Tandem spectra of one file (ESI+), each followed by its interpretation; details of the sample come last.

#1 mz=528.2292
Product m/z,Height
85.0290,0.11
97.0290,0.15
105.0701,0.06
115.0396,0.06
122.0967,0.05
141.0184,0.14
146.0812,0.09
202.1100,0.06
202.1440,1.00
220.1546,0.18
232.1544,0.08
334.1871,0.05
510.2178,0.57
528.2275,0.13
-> C21H38NO14+; most likely C21H37NO14 as [M+H]+. No structure assigned. tR 56 s.
Fragment ions: 85.0290 = C4H5O2+; 97.0290 = C5H5O2+; 105.0701 = C8H9+; 115.0396 = C5H7O3+; 122.0967 = C8H12N+; 141.0184 = C6H5O4+; 146.0812 = C6H12NO3+; 202.1440 = C10H20NO3+; 220.1546 = C10H22NO4+; 232.1544 = C11H22NO4+; 334.1871 = C15H28NO7+; 510.2178 = C21H36NO13+ loss of H2O; 528.2275 = precursor

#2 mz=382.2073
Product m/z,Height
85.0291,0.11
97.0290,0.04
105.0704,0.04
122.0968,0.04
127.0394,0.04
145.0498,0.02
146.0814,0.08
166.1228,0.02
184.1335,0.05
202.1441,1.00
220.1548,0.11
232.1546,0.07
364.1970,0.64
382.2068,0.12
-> C16H32NO9+; most likely C16H31NO9 as [M+H]+. No structure assigned. Class: Organooxygen compounds. tR 65 s.
Fragment ions: 85.0291 = C4H5O2+; 105.0704 = C8H9+; 122.0968 = C8H12N+; 127.0394 = C6H7O3+; 146.0814 = C6H12NO3+; 184.1335 = C10H18NO2+; 202.1441 = C10H20NO3+; 220.1548 = C10H22NO4+; 232.1546 = C11H22NO4+; 364.1970 = C16H30NO8+ loss of H2O; 382.2068 = precursor

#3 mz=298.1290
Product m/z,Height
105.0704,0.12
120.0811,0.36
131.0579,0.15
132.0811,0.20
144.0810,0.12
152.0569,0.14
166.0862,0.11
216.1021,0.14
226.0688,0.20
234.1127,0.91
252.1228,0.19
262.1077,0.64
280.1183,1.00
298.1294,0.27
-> Level 3: related to the [M+H]+ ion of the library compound, O=CC(NC(Cc1ccccc1)C(=O)O)C(O)C(O)C(O)CO, with -CH2O (-30.0106 Da). That gives C14H19NO6 ([M+H]+). Treat the relationship as a lead only. tR 57 s.
Fragment ions: 105.0704 = C8H9+; 120.0811 = C8H10N+; 132.0811 = C9H10N+; 144.0810 = C10H10N+; 166.0862 = C9H12NO2+; 216.1021 = C13H14NO2+ loss of CH6O4; 234.1127 = C13H16NO3+ loss of CH2O2 + H2O; 252.1228 = C13H18NO4+ loss of CH2O2; 262.1077 = C14H16NO4+ loss of 2 H2O; 280.1183 = C14H18NO5+ loss of H2O; 298.1294 = precursor

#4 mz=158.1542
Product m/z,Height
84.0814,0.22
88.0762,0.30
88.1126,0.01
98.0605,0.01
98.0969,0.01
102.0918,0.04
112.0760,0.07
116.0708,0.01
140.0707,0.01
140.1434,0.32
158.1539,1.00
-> C9H20NO+; most likely C9H19NO as [M+H]+. No structure assigned. tR 70 s.
Structure candidates for C9H19NO [M+H]+, most likely first: N-pentylbutanamide, CCCCCNC(=O)CCC, p=0.10; other, p=0.90
Fragment ions: 84.0814 = C5H10N+ loss of C4H10O; 88.0762 = C4H10NO+ loss of C5H10; 102.0918 = C5H12NO+ loss of C4H8; 140.1434 = C9H18N+ loss of H2O; 158.1539 = precursor

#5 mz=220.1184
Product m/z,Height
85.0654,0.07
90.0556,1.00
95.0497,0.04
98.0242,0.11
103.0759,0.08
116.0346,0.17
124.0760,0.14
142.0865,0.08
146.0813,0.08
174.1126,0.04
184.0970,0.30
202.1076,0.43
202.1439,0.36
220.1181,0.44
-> Neutral formula C9H17NO5 ([M+H]+); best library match pantothenic acid, SMILES CC(C)(CO)C(O)C(=O)NCCC(=O)O. tR 68 s.
Fragment ions: 85.0654 = C5H9O+; 90.0556 = C3H8NO2+; 95.0497 = C6H7O+; 98.0242 = C4H4NO2+; 103.0759 = C5H11O2+ (*C(O)C(C)(C)CO); 116.0346 = C4H6NO3+ (*C(=O)NCCC(=O)O); 124.0760 = C7H10NO+ loss of C2H8O4; 142.0865 = C7H12NO2+ loss of C2H6O3; 174.1126 = C8H16NO3+ loss of CH2O2; 184.0970 = C9H14NO3+ loss of 2 H2O; 202.1076 = C9H16NO4+ loss of H2O; 220.1181 = precursor

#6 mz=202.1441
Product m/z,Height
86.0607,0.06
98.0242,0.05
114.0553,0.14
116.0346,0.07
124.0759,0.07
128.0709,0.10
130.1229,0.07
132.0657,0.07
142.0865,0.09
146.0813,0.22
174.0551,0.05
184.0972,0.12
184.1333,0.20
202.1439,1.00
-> The ion is C10H20NO3+. tR 70 s.
Fragment ions: 86.0607 = C4H8NO+; 98.0242 = C4H4NO2+; 114.0553 = C5H8NO2+ loss of C5H12O; 116.0346 = C4H6NO3+ loss of C6H14; 124.0759 = C7H10NO+ loss of C3H10O2; 128.0709 = C6H10NO2+ loss of C4H10O; 130.1229 = C7H16NO+ loss of C3H4O2; 132.0657 = C5H10NO3+ loss of C5H10; 142.0865 = C7H12NO2+ loss of C3H8O; 146.0813 = C6H12NO3+ loss of C4H8; 184.1333 = C10H18NO2+ loss of H2O; 202.1439 = precursor

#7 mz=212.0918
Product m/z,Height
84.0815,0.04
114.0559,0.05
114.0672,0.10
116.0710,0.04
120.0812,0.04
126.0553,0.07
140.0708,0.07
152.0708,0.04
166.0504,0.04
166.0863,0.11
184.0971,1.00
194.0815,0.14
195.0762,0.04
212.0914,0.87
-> C10H14NO4+; most likely C10H13NO4 as [M+H]+. No structure assigned. tR 66 s.
Fragment ions: 114.0559 = C5H8NO2+ loss of C5H6O2; 126.0553 = C6H8NO2+ loss of C4H6O2; 140.0708 = C7H10NO2+ loss of C3H4O2; 152.0708 = C8H10NO2+ loss of C2H4O2; 166.0504 = C8H8NO3+ loss of C2H6O; 166.0863 = C9H12NO2+ loss of CH2O2; 184.0971 = C9H14NO3+ loss of CO; 194.0815 = C10H12NO3+ loss of H2O; 212.0914 = precursor

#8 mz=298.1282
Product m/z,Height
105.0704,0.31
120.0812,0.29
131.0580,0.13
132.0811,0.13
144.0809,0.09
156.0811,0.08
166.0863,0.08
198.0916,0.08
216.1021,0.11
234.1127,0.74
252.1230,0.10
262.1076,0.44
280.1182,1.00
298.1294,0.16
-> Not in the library, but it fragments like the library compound (O=CC(NC(Cc1ccccc1)C(=O)O)C(O)C(O)C(O)CO) offset by -30.0106 = -CH2O. Formula C14H19NO6, [M+H]+. The formula is firmer than the structure. tR 69 s.
Fragment ions: 105.0704 = C8H9+; 120.0812 = C8H10N+; 132.0811 = C9H10N+; 144.0809 = C10H10N+; 156.0811 = C11H10N+; 166.0863 = C9H12NO2+; 198.0916 = C13H12NO+; 216.1021 = C13H14NO2+ loss of CH6O4; 234.1127 = C13H16NO3+ loss of CH2O2 + H2O; 252.1230 = C13H18NO4+ loss of CH2O2; 262.1076 = C14H16NO4+ loss of 2 H2O; 280.1182 = C14H18NO5+ loss of H2O; 298.1294 = precursor

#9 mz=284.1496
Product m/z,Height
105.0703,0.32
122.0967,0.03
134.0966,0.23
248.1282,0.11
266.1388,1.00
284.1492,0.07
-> Level 3: related to the [M+H]+ ion of a known compound, OCC(O)C(O)C(O)C(CO)NCCc1ccccc1, with -H2 (-2.0157 Da). That gives C14H21NO5 ([M+H]+). Reads as two fewer hydrogens (one more ring or double bond). tR 69 s.
Fragment ions: 105.0703 = C8H9+; 122.0967 = C8H12N+; 134.0966 = C9H12N+; 248.1282 = C14H18NO3+ loss of 2 H2O; 266.1388 = C14H20NO4+ loss of H2O; 284.1492 = precursor

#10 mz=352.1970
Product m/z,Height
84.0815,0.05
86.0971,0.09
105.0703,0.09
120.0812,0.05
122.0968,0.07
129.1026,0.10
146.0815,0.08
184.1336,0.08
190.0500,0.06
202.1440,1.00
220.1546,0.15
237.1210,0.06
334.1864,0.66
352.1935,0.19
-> C15H30NO8+; most likely C15H29NO8 as [M+H]+. No structure assigned. tR 71 s.
Fragment ions: 84.0815 = C5H10N+; 86.0971 = C5H12N+; 105.0703 = C8H9+; 120.0812 = C8H10N+; 122.0968 = C8H12N+; 146.0815 = C6H12NO3+; 184.1336 = C10H18NO2+; 190.0500 = C10H8NO3+; 202.1440 = C10H20NO3+; 220.1546 = C10H22NO4+; 334.1864 = C15H28NO7+ loss of H2O; 352.1935 = precursor

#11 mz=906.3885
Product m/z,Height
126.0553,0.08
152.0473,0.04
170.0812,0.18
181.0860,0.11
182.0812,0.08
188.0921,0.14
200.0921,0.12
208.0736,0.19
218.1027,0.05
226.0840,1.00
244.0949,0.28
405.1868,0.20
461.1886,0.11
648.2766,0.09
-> Not annotated. tR 55 s.

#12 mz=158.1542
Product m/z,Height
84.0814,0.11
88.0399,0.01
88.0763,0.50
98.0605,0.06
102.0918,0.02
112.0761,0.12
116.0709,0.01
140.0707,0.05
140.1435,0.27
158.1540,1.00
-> C9H20NO+; most likely C9H19NO as [M+H]+. No structure assigned. tR 64 s.
Structure candidates for C9H19NO [M+H]+, most likely first: N-pentylbutanamide, CCCCCNC(=O)CCC, p=0.10; other, p=0.90
Fragment ions: 84.0814 = C5H10N+ loss of C4H10O; 88.0763 = C4H10NO+ loss of C5H10; 140.1435 = C9H18N+ loss of H2O; 158.1540 = precursor

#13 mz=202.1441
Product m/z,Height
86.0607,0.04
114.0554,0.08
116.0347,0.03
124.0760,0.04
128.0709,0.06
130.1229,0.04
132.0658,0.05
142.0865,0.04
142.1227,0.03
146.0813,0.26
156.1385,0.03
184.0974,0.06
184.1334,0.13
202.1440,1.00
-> The ion is C10H20NO3+. tR 64 s.
Fragment ions: 86.0607 = C4H8NO+; 114.0554 = C5H8NO2+ loss of C5H12O; 116.0347 = C4H6NO3+ loss of C6H14; 124.0760 = C7H10NO+ loss of C3H10O2; 128.0709 = C6H10NO2+ loss of C4H10O; 130.1229 = C7H16NO+ loss of C3H4O2; 132.0658 = C5H10NO3+ loss of C5H10; 142.0865 = C7H12NO2+ loss of C3H8O; 142.1227 = C8H16NO+ loss of C2H4O2; 146.0813 = C6H12NO3+ loss of C4H8; 156.1385 = C9H18NO+ loss of CH2O2; 184.1334 = C10H18NO2+ loss of H2O; 202.1440 = precursor

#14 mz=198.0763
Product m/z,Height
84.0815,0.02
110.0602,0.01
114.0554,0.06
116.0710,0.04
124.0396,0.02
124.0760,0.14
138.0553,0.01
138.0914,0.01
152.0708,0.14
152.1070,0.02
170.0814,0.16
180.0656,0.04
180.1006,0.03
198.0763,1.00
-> The ion is C9H12NO4+. tR 60 s.
Fragment ions: 84.0815 = C5H10N+; 110.0602 = C6H8NO+ loss of C3H4O3; 114.0554 = C5H8NO2+ loss of C4H4O2; 116.0710 = C5H10NO2+ loss of C4H2O2; 124.0396 = C6H6NO2+ loss of C3H6O2; 124.0760 = C7H10NO+ loss of C2H2O3; 138.0553 = C7H8NO2+ loss of C2H4O2; 152.0708 = C8H10NO2+ loss of CH2O2; 170.0814 = C8H12NO3+ loss of CO; 180.0656 = C9H10NO3+ loss of H2O; 198.0763 = precursor

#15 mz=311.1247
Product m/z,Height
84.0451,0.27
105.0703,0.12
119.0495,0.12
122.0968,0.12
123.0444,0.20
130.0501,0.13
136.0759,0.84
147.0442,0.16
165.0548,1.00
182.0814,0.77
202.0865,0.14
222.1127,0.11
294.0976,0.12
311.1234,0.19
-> [M+H]+, C14H18N2O6, NC(CCC(O)=NC(Cc1ccc(O)cc1)C(=O)O)C(=O)O, Glutamyltyrosine [level 2]. tR 70 s.
Fragment ions: 84.0451 = C4H6NO+; 119.0495 = C8H7O+; 123.0444 = C7H7O2+; 130.0501 = C5H8NO3+; 136.0759 = C8H10NO+ tyrosine immonium; 147.0442 = C9H7O2+; 165.0548 = C9H9O3+ (*C(Cc1ccc(O)cc1)C(=O)O); 182.0814 = C9H12NO3+; 202.0865 = C12H12NO2+; 294.0976 = C14H16NO6+ loss of NH3; 311.1234 = precursor

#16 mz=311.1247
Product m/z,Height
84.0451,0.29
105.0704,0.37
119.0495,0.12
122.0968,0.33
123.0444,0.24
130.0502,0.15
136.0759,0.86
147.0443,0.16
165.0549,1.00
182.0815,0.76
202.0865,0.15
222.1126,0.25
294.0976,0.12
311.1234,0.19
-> [M+H]+ of C14H18N2O6. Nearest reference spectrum Glutamyltyrosine, NC(CCC(O)=NC(Cc1ccc(O)cc1)C(=O)O)C(=O)O; the fit is partial, so an isomer is as likely. tR 57 s.
Fragment ions: 84.0451 = C4H6NO+; 119.0495 = C8H7O+; 123.0444 = C7H7O2+; 130.0502 = C5H8NO3+; 136.0759 = C8H10NO+; 147.0443 = C9H7O2+; 165.0549 = C9H9O3+; 182.0815 = C9H12NO3+; 202.0865 = C12H12NO2+; 294.0976 = C14H16NO6+ loss of NH3; 311.1234 = precursor

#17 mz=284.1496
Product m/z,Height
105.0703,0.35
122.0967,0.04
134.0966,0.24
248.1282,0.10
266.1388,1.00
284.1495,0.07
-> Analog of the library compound (OCC(O)C(O)C(O)C(CO)NCCc1ccccc1); mass difference -2.0157, -H2. Ion C14H22NO5+, neutral C14H21NO5. Suggests two fewer hydrogens (one more ring or double bond). tR 58 s.
Fragment ions: 105.0703 = C8H9+; 122.0967 = C8H12N+; 134.0966 = C9H12N+; 248.1282 = C14H18NO3+ loss of 2 H2O; 266.1388 = C14H20NO4+ loss of H2O; 284.1495 = precursor

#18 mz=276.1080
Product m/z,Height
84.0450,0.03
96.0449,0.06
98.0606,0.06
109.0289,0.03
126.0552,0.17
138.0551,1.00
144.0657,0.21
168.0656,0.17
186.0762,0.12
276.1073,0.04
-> The ion is C11H18NO7+. tR 54 s.
Fragment ions: 96.0449 = C5H6NO+; 98.0606 = C5H8NO+; 126.0552 = C6H8NO2+; 138.0551 = C7H8NO2+; 144.0657 = C6H10NO3+; 168.0656 = C8H10NO3+; 186.0762 = C8H12NO4+ loss of C3H6O3; 276.1073 = precursor

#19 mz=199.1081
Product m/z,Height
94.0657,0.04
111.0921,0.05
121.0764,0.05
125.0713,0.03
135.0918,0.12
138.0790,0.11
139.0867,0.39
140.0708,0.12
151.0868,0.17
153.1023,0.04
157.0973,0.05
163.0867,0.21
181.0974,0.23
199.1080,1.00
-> The ion is C9H15N2O3+. tR 57 s.
Fragment ions: 94.0657 = C6H8N+; 111.0921 = C6H11N2+ loss of C3H4O3; 121.0764 = C7H9N2+ loss of C2H6O3; 125.0713 = C6H9N2O+ loss of C3H6O2; 135.0918 = C8H11N2+ loss of CH2O2 + H2O; 138.0790 = C7H10N2O+•; 139.0867 = C7H11N2O+ loss of C2H4O2; 140.0708 = C7H10NO2+ loss of C2H5NO; 151.0868 = C8H11N2O+ loss of CH4O2; 153.1023 = C8H13N2O+ loss of CH2O2; 157.0973 = C7H13N2O2+ loss of C2H2O; 163.0867 = C9H11N2O+ loss of 2 H2O; 181.0974 = C9H13N2O2+ loss of H2O; 199.1080 = precursor

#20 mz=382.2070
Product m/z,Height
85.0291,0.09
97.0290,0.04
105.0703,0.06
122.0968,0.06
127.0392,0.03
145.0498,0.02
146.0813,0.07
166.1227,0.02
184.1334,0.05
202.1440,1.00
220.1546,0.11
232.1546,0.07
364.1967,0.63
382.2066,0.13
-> C16H32NO9+; most likely C16H31NO9 as [M+H]+. No structure assigned. tR 54 s.
Fragment ions: 85.0291 = C4H5O2+; 105.0703 = C8H9+; 122.0968 = C8H12N+; 146.0813 = C6H12NO3+; 184.1334 = C10H18NO2+; 202.1440 = C10H20NO3+; 220.1546 = C10H22NO4+; 232.1546 = C11H22NO4+; 364.1967 = C16H30NO8+ loss of H2O; 382.2066 = precursor

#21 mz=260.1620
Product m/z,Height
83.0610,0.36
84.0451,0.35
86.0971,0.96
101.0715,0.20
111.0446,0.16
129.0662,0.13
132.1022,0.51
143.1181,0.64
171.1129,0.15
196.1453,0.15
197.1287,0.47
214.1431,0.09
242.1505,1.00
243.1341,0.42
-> C11H22N3O4+; most likely C11H21N3O4 as [M+H]+. No structure assigned. tR 60 s.
Structure candidates for C11H21N3O4 [M+H]+, most likely first: Gln-Ile, CCC(C)C(NC(=O)C(N)CCC(N)=O)C(=O)O, p=0.13; Gln-Leu, CC(C)CC(NC(=O)C(N)CCC(N)=O)C(=O)O, p=0.04; other, p=0.83
Fragment ions: 83.0610 = C4H7N2+; 84.0451 = C4H6NO+; 86.0971 = C5H12N+; 101.0715 = C4H9N2O+; 111.0446 = C6H7O2+; 129.0662 = C5H9N2O2+; 132.1022 = C6H14NO2+; 143.1181 = C7H15N2O+; 171.1129 = C8H15N2O2+ loss of C3H7NO2; 196.1453 = C10H18N3O+ loss of CH2O2 + H2O; 197.1287 = C10H17N2O2+ loss of CH5NO2; 242.1505 = C11H20N3O3+ loss of H2O; 243.1341 = C11H19N2O4+ loss of NH3

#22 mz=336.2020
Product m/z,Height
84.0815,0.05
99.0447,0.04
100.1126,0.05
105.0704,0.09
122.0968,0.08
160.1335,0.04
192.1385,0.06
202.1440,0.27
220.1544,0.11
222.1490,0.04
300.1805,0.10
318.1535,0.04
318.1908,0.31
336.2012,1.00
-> Best ion formula, uncertain: C15H30NO7+. tR 69 s.
Fragment ions: 84.0815 = C5H10N+; 99.0447 = C5H7O2+; 100.1126 = C6H14N+; 105.0704 = C8H9+; 122.0968 = C8H12N+; 160.1335 = C8H18NO2+; 192.1385 = C12H18NO+; 202.1440 = C10H20NO3+; 220.1544 = C10H22NO4+; 222.1490 = C13H20NO2+; 300.1805 = C15H26NO5+ loss of 2 H2O; 318.1908 = C15H28NO6+ loss of H2O; 336.2012 = precursor

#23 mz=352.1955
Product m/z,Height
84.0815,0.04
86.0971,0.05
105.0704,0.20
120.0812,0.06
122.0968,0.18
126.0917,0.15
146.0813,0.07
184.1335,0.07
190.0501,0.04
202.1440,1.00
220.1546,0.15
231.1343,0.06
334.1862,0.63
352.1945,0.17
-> C15H30NO8+; most likely C15H29NO8 as [M+H]+. No structure assigned. tR 59 s.
Fragment ions: 84.0815 = C5H10N+; 86.0971 = C5H12N+; 105.0704 = C8H9+; 120.0812 = C8H10N+; 122.0968 = C8H12N+; 126.0917 = C7H12NO+; 146.0813 = C6H12NO3+; 184.1335 = C10H18NO2+; 190.0501 = C10H8NO3+; 202.1440 = C10H20NO3+; 220.1546 = C10H22NO4+; 334.1862 = C15H28NO7+ loss of H2O; 352.1945 = precursor

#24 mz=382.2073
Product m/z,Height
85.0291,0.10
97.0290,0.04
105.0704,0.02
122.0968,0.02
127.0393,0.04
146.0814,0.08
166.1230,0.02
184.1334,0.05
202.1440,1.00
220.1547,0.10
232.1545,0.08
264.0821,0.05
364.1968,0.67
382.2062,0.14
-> C16H32NO9+; most likely C16H31NO9 as [M+H]+. No structure assigned. Class: Organooxygen compounds. tR 71 s.
Fragment ions: 85.0291 = C4H5O2+; 146.0814 = C6H12NO3+; 184.1334 = C10H18NO2+; 202.1440 = C10H20NO3+; 220.1547 = C10H22NO4+; 232.1545 = C11H22NO4+; 364.1968 = C16H30NO8+ loss of H2O; 382.2062 = precursor

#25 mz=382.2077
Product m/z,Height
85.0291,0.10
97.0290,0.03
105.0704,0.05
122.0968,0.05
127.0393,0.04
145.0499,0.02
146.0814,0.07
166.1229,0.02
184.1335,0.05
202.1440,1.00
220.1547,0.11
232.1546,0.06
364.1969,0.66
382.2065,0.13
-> C16H32NO9+; most likely C16H31NO9 as [M+H]+. No structure assigned. tR 59 s.
Fragment ions: 85.0291 = C4H5O2+; 105.0704 = C8H9+; 122.0968 = C8H12N+; 146.0814 = C6H12NO3+; 184.1335 = C10H18NO2+; 202.1440 = C10H20NO3+; 220.1547 = C10H22NO4+; 232.1546 = C11H22NO4+; 364.1969 = C16H30NO8+ loss of H2O; 382.2065 = precursor

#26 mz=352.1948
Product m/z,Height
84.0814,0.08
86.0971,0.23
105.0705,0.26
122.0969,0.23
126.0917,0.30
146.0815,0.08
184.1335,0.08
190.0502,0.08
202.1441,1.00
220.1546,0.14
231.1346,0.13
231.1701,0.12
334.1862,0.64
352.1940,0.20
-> C15H30NO8+; most likely C15H29NO8 as [M+H]+. No structure assigned. tR 65 s.
Fragment ions: 84.0814 = C5H10N+; 86.0971 = C5H12N+; 105.0705 = C8H9+; 122.0969 = C8H12N+; 126.0917 = C7H12NO+; 146.0815 = C6H12NO3+; 184.1335 = C10H18NO2+; 190.0502 = C10H8NO3+; 202.1441 = C10H20NO3+; 220.1546 = C10H22NO4+; 334.1862 = C15H28NO7+ loss of H2O; 352.1940 = precursor

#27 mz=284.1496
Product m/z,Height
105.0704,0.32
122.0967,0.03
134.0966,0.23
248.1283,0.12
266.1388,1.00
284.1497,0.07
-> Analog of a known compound (OCC(O)C(O)C(O)C(CO)NCCc1ccccc1); mass difference -2.0157, -H2. That gives C14H21NO5 ([M+H]+). Suggests two fewer hydrogens (one more ring or double bond). tR 63 s.
Fragment ions: 105.0704 = C8H9+; 122.0967 = C8H12N+; 134.0966 = C9H12N+; 248.1283 = C14H18NO3+ loss of 2 H2O; 266.1388 = C14H20NO4+ loss of H2O; 284.1497 = precursor

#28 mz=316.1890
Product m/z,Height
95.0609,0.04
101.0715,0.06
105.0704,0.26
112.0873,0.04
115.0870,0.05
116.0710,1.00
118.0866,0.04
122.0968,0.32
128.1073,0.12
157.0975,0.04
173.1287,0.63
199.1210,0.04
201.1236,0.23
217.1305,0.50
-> C14H26N3O5+; most likely C14H25N3O5 as [M+H]+. No structure assigned. Class: Carboxylic acids and derivatives. tR 69 s.
Structure candidates for C14H25N3O5 [M+H]+, most likely first: Thr-Val-Pro, CC(C)C(NC(=O)C(N)C(C)O)C(=O)N1CCCC1C(=O)O, p=0.29; Val-Thr-Pro, CC(C)C(N)C(=O)NC(C(=O)N1CCCC1C(=O)O)C(C)O, p=0.05; Leu-Ser-Pro, CC(C)CC(N)C(=O)NC(CO)C(=O)N1CCCC1C(=O)O, p=0.04; Ser-Leu-Pro, CC(C)CC(NC(=O)C(N)CO)C(=O)N1CCCC1C(=O)O, p=0.04; other, p=0.58
Fragment ions: 101.0715 = C4H9N2O+; 105.0704 = C8H9+; 112.0873 = C5H10N3+; 115.0870 = C5H11N2O+; 116.0710 = C5H10NO2+; 122.0968 = C8H12N+; 128.1073 = C7H14NO+; 157.0975 = C7H13N2O2+; 173.1287 = C8H17N2O2+; 201.1236 = C9H17N2O3+

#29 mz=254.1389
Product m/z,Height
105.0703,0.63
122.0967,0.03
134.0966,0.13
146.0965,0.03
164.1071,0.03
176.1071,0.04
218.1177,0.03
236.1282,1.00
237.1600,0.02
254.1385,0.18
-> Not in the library, but it fragments like a known compound (OCC(O)C(O)C(O)CNCCc1ccccc1) offset by -2.0157 = -H2. Likely C13H19NO4, observed as [M+H]+. Likely change: two fewer hydrogens (one more ring or double bond). tR 70 s.
Fragment ions: 105.0703 = C8H9+; 122.0967 = C8H12N+; 134.0966 = C9H12N+; 146.0965 = C10H12N+; 164.1071 = C10H14NO+ loss of C3H6O3; 218.1177 = C13H16NO2+ loss of 2 H2O; 236.1282 = C13H18NO3+ loss of H2O; 254.1385 = precursor

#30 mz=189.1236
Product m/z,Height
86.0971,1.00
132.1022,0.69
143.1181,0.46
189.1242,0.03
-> The ion is C8H17N2O3+. tR 59 s.
Fragment ions: 86.0971 = C5H12N+; 132.1022 = C6H14NO2+ loss of C2H3NO; 143.1181 = C7H15N2O+ loss of CH2O2; 189.1242 = precursor

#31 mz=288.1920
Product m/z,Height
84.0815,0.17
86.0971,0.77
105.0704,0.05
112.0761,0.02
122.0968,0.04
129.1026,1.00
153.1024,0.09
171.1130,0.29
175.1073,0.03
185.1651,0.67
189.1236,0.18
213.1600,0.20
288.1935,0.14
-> C13H26N3O4+; most likely C13H25N3O4 as [M+H]+. No structure assigned. tR 58 s.
Structure candidates for C13H25N3O4 [M+H]+, most likely first: CC(=O)NC(CCCCN)C(=O)NC(C(=O)O)C(C)C (in silico), p=0.19; other, p=0.81
Fragment ions: 84.0815 = C5H10N+; 86.0971 = C5H12N+; 105.0704 = C8H9+; 129.1026 = C6H13N2O+; 153.1024 = C8H13N2O+; 171.1130 = C8H15N2O2+; 185.1651 = C10H21N2O+; 189.1236 = C8H17N2O3+ loss of C5H9NO; 213.1600 = C11H21N2O2+ loss of C2H5NO2; 288.1935 = precursor

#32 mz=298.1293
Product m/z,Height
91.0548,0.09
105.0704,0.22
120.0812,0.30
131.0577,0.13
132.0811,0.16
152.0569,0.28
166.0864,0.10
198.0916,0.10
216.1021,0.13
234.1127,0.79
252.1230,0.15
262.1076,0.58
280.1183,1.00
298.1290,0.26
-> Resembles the [M+H]+ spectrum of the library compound (O=CC(NC(Cc1ccccc1)C(=O)O)C(O)C(O)C(O)CO, m/z 328.1391); the precursor differs by -CH2O. That gives C14H19NO6 ([M+H]+). The formula is firmer than the structure. tR 63 s.
Fragment ions: 91.0548 = C7H7+; 105.0704 = C8H9+; 120.0812 = C8H10N+; 132.0811 = C9H10N+; 166.0864 = C9H12NO2+; 198.0916 = C13H12NO+; 216.1021 = C13H14NO2+ loss of CH6O4; 234.1127 = C13H16NO3+ loss of CH2O2 + H2O; 252.1230 = C13H18NO4+ loss of CH2O2; 262.1076 = C14H16NO4+ loss of 2 H2O; 280.1183 = C14H18NO5+ loss of H2O; 298.1290 = precursor

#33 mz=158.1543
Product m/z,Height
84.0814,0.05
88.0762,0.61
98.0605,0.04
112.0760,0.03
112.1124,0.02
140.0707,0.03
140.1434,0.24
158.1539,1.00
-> C9H20NO+; most likely C9H19NO as [M+H]+. No structure assigned. tR 58 s.
Structure candidates for C9H19NO [M+H]+, most likely first: N-pentylbutanamide, CCCCCNC(=O)CCC, p=0.10; other, p=0.90
Fragment ions: 84.0814 = C5H10N+ loss of C4H10O; 88.0762 = C4H10NO+ loss of C5H10; 140.1434 = C9H18N+ loss of H2O; 158.1539 = precursor

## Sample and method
Species: Mus musculus
MS platform: Q Exactive
Study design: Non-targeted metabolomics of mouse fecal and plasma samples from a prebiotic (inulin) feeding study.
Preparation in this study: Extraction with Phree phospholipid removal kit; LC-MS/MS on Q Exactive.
Treatment: inulin prebiotic
Material: feces
Extract: Phree phospholipid removal kit
Data set: Plasma and Fecal Samples
Keywords: metabolomics, plasma
